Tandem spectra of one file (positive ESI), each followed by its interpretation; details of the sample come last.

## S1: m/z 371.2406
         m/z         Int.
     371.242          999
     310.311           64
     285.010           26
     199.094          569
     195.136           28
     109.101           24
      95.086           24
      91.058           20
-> The ion is C18H36NaO6+. Estimated probability 0.93. tR 10.5 min.
Peak formulas, by exact mass: 95.086 C7H11+; 109.101 C8H13+; 195.136 C10H20NaO2+; 199.094 C8H16NaO4+; 371.242 C18H36NaO6+ (precursor)

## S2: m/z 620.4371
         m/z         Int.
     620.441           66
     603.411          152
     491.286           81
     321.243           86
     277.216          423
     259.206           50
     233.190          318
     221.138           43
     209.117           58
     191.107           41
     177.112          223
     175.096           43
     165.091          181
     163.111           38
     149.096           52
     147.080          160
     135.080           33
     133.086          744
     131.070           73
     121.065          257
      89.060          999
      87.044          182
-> Level 3: related to the [M+NH4]+ ion of Nonoxynol-9, CCCCCCCCCc1ccc(OCCOCCOCCOCCOCCOCCOCCOCCOCCO)cc1, with -CH2 (-14.0157 Da). That gives C32H58O10 ([M+NH4]+). Most simply one CH2 fewer (demethylated form or lower homolog), position undetermined. The formula is firmer than the structure. tR 10.4 min.
Peak formulas, by exact mass: 87.044 C4H7O2+; 89.060 C4H9O2+; 121.065 C8H9O+; 131.070 C6H11O3+; 133.086 C6H13O3+; 135.080 C9H11O+; 147.080 C10H11O+; 149.096 C10H13O+; 163.111 C11H15O+; 165.091 C10H13O2+; 175.096 C8H15O4+; 177.112 C8H17O4+; 191.107 C12H15O2+; 209.117 C12H17O3+; 221.138 C10H21O5+; 233.190 C16H25O+; 259.206 C18H27O+; 277.216 C18H29O2+; 321.243 C20H33O3+; 491.286 C24H43O10+; 603.411 C32H59O10+ (NH3 lost); 620.441 C32H62NO10+ (precursor)

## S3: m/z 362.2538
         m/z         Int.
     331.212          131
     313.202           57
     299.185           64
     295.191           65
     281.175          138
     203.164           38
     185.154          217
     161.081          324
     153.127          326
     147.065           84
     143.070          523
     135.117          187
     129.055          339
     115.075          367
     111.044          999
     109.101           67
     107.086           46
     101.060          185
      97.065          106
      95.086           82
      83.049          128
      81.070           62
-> The ion is C18H36NO6+. Likely class: Fatty Acyls. Estimated probability 1.00. tR 10.5 min.
Peak formulas, by exact mass: 81.070 C6H9+; 83.049 C5H7O+; 95.086 C7H11+; 97.065 C6H9O+; 101.060 C5H9O2+; 107.086 C8H11+; 109.101 C8H13+; 111.044 C6H7O2+; 115.075 C6H11O2+; 129.055 C6H9O3+; 135.117 C10H15+; 143.070 C7H11O3+; 147.065 C6H11O4+; 153.127 C10H17O+; 161.081 C7H13O4+; 185.154 C11H21O2+; 281.175 C16H25O4+ (C2H11NO2 lost); 295.191 C17H27O4+ (CH9NO2 lost); 299.185 C16H27O5+ (C2H9NO lost); 313.202 C17H29O5+ (CH7NO lost); 331.212 C17H31O6+ (CH5N lost)

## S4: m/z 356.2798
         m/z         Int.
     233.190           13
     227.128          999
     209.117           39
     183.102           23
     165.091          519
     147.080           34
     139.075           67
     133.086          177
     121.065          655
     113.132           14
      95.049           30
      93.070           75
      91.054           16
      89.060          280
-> The ion is C20H38NO4+. Likely class: Benzene and substituted derivatives. Estimated probability 1.00. tR 10.4 min.
Peak formulas, by exact mass: 93.070 C7H9+; 121.065 C8H9O+; 139.075 C8H11O2+; 165.091 C10H13O2+; 227.128 C12H19O4+

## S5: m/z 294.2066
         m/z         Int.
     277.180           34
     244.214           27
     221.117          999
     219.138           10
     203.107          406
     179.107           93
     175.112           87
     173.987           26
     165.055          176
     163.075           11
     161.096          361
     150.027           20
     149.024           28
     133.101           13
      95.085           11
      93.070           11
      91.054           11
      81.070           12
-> The ion is C17H28NO3+. Estimated probability 1.00. tR 10.4 min.
Peak formulas, by exact mass: 161.096 C11H13O+; 165.055 C9H9O3+; 175.112 C12H15O+; 179.107 C11H15O2+; 221.117 C13H17O3+ (C4H11N lost)

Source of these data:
Source given for the study: environmental samples
MS platform: Q Exactive
Preparation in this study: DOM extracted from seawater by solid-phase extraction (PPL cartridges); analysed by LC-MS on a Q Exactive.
Sample metadata: extract: solid-phase extraction (PPL); method: Q Exactive LC-MS; material: coral reef seawater dissolved organic matter; setting: coral reef
Study: DOM - Curacao Coral Reef
